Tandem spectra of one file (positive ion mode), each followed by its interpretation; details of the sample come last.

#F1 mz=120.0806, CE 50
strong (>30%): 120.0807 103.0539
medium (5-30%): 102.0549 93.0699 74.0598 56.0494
The ion is C8H10N+. Possibly formed in the source. It comes off at 14.8 min.
Peak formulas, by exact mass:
56.0494: C3H6N+
93.0699: C7H9+
103.0539: C8H7+
120.0807: C8H10N+ (precursor)

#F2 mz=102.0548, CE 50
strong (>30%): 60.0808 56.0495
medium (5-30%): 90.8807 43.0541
The ion is C4H8NO2+. Possibly formed in the source. It comes off at 14.8 min.
Peak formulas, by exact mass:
43.0541: C3H7+
56.0495: C3H6N+

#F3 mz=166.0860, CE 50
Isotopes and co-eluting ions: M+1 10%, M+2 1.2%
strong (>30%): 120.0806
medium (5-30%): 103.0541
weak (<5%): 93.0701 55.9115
Best structure, with high confidence: Phenylalanine, NC(Cc1ccccc1)C(=O)O (C9H11NO2, [M+H]+). It comes off at 14.8 min.
Peak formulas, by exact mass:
103.0541: C8H7+
120.0806: C8H10N+ phenylalanine immonium
Possible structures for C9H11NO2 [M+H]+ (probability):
Phenylalanine, NC(Cc1ccccc1)C(=O)O (95%)
other (5%)

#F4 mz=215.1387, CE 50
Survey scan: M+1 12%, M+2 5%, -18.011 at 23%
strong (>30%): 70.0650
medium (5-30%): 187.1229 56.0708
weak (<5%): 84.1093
The ion is C10H19N2O3+. It comes off at 14.9 min.
Peak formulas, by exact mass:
70.0650: C4H8N+

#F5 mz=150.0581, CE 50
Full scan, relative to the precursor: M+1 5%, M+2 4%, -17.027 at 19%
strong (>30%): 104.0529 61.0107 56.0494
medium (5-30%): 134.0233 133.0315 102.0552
C5H11NO2S, seen as [M+H]+. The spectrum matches Methionine, CSCCC(N)C(=O)O (MSI level 2). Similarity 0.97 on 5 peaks. It comes off at 14.9 min.
Peak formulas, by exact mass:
56.0494: C3H6N+
61.0107: C2H5S+
102.0552: C4H8NO2+
104.0529: C4H10NS+
133.0315: C5H9O2S+

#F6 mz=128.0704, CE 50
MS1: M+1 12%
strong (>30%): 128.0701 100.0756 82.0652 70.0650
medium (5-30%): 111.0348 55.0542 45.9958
The ion is C6H10NO2+. It comes off at 14.9 min.
Peak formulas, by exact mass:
55.0542: C4H7+
70.0650: C4H8N+
82.0652: C5H8N+
100.0756: C5H10NO+
128.0701: C6H10NO2+ (precursor)
Possible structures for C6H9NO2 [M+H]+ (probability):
5,6,7,7a-tetrahydro-3H-pyrrolo[1,2-c][1,3]oxazol-1-one, O=C1OCN2CCCC12 (21%)
other (79%)

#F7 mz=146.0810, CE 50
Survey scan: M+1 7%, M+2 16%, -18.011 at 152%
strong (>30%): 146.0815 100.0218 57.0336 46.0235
The ion is C6H12NO3+. It comes off at 14.9 min.
Peak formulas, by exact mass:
57.0336: C3H5O+
146.0815: C6H12NO3+ (precursor)

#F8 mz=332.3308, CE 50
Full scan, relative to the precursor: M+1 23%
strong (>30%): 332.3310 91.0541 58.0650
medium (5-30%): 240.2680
The ion is C23H42N+. It comes off at 14.9 min.
Peak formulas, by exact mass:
58.0650: C3H8N+
91.0541: C7H7+
240.2680: C16H34N+
332.3310: C23H42N+ (precursor)

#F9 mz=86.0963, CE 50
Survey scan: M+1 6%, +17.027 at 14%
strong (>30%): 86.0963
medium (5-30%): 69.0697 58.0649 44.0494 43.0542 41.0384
The ion is C5H12N+. It comes off at 14.9 min.
Peak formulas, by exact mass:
41.0384: C3H5+
43.0542: C3H7+
44.0494: C2H6N+
58.0649: C3H8N+
69.0697: C5H9+
86.0963: C5H12N+ (precursor)

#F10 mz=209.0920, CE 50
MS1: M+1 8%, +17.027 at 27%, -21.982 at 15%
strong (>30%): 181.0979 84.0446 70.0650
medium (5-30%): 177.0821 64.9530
The ion is C10H13N2O3+. It comes off at 14.9 min.
Peak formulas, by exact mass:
70.0650: C4H8N+
84.0446: C4H6NO+
181.0979: C9H13N2O2+

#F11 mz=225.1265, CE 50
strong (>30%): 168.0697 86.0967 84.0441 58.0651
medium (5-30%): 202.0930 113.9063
The ion is C8H21N2O3S+. It comes off at 14.9 min.
Peak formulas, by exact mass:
58.0651: C3H8N+
84.0441: C4H6NO+
86.0967: C5H12N+
168.0697: C5H14NO3S+
Possible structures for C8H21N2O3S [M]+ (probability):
3-aminopropyl-dimethyl-(3-sulfopropyl)azanium, C[N+](C)(CCCN)CCCS(=O)(=O)O (30%)
other (70%)

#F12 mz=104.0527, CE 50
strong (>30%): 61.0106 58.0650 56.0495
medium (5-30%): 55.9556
The ion is C4H10NS+. Possibly formed in the source. It comes off at 14.9 min.
Peak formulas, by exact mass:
56.0495: C3H6N+
58.0650: C3H8N+
61.0106: C2H5S+

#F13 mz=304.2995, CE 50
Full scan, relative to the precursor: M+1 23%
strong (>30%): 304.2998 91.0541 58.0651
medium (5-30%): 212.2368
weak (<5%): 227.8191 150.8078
The ion is C21H38N+. It comes off at 14.9 min.
Peak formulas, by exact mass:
58.0651: C3H8N+
91.0541: C7H7+
212.2368: C14H30N+
304.2998: C21H38N+ (precursor)

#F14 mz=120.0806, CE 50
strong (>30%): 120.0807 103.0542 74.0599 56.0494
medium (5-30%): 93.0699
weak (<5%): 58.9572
The ion is C8H10N+. Possibly formed in the source. It comes off at 14.9 min.
Peak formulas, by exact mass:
56.0494: C3H6N+
93.0699: C7H9+
103.0542: C8H7+
120.0807: C8H10N+ (precursor)

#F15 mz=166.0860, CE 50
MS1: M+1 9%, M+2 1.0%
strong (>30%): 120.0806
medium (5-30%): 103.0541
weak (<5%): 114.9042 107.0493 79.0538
Best structure, with high confidence: Phenylalanine, NC(Cc1ccccc1)C(=O)O (C9H11NO2, [M+H]+). It comes off at 14.9 min.
Peak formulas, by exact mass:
103.0541: C8H7+
107.0493: C7H7O+
120.0806: C8H10N+ phenylalanine immonium
Possible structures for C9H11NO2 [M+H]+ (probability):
Phenylalanine, NC(Cc1ccccc1)C(=O)O (95%)
other (5%)

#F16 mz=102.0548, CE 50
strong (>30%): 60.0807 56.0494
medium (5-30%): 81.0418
The ion is C4H8NO2+. Likely class: Carboxylic acids and derivatives. Possibly formed in the source. It comes off at 14.9 min.
Peak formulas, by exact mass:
56.0494: C3H6N+

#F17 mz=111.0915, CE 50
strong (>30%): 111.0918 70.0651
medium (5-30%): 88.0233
The ion is C6H11N2+. This ion alone may not settle the call. It comes off at 14.9 min.
Peak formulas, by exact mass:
70.0651: C4H8N+
111.0918: C6H11N2+ (precursor)

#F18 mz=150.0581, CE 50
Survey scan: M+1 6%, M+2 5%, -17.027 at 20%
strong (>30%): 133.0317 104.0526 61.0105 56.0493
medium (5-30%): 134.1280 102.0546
Neutral formula C5H11NO2S ([M+H]+); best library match Methionine, SMILES CSCCC(N)C(=O)O. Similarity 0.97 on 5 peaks. It comes off at 14.9 min.
Peak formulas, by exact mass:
56.0493: C3H6N+
61.0105: C2H5S+
102.0546: C4H8NO2+
104.0526: C4H10NS+
133.0317: C5H9O2S+

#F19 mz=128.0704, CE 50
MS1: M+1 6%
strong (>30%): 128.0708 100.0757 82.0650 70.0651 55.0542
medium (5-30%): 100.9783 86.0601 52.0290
The ion is C6H10NO2+. It comes off at 14.9 min.
Peak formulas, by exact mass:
55.0542: C4H7+
70.0651: C4H8N+
82.0650: C5H8N+
86.0601: C4H8NO+
100.0757: C5H10NO+
128.0708: C6H10NO2+ (precursor)

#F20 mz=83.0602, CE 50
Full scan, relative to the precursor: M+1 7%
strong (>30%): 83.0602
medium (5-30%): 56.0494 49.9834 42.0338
The ion is C4H7N2+. It comes off at 14.9 min.
Peak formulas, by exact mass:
42.0338: C2H4N+
56.0494: C3H6N+
83.0602: C4H7N2+ (precursor)

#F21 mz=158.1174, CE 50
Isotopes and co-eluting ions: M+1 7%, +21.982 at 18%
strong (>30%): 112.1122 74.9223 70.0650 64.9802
The ion is C8H16NO2+. Likely class: Carboxylic acids and derivatives. It comes off at 14.9 min.
Peak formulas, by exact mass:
70.0650: C4H8N+
112.1122: C7H14N+

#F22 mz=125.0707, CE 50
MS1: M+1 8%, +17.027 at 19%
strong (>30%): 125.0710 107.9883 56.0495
The ion is C6H9N2O+. This ion alone may not settle the call. It comes off at 14.9 min.
Peak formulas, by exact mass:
56.0495: C3H6N+
125.0710: C6H9N2O+ (precursor)

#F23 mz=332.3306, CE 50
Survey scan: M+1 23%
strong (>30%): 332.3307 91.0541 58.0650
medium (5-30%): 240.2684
The ion is C23H42N+. It comes off at 15.0 min.
Peak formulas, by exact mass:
58.0650: C3H8N+
91.0541: C7H7+
240.2684: C16H34N+
332.3307: C23H42N+ (precursor)

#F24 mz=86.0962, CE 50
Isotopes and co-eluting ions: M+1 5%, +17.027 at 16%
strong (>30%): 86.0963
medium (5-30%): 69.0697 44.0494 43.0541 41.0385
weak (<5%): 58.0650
The ion is C5H12N+. It comes off at 15.0 min.
Peak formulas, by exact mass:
41.0385: C3H5+
43.0541: C3H7+
44.0494: C2H6N+
58.0650: C3H8N+
69.0697: C5H9+
86.0963: C5H12N+ (precursor)

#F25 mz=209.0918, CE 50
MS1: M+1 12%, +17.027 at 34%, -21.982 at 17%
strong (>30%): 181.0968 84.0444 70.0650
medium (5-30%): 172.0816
The ion is C10H13N2O3+. Likely class: Carboxylic acids and derivatives. It comes off at 15.0 min.
Peak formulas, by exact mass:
70.0650: C4H8N+
84.0444: C4H6NO+
181.0968: C9H13N2O2+

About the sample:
MS platform: Thermo Orbitrap Exploris 240
Sample: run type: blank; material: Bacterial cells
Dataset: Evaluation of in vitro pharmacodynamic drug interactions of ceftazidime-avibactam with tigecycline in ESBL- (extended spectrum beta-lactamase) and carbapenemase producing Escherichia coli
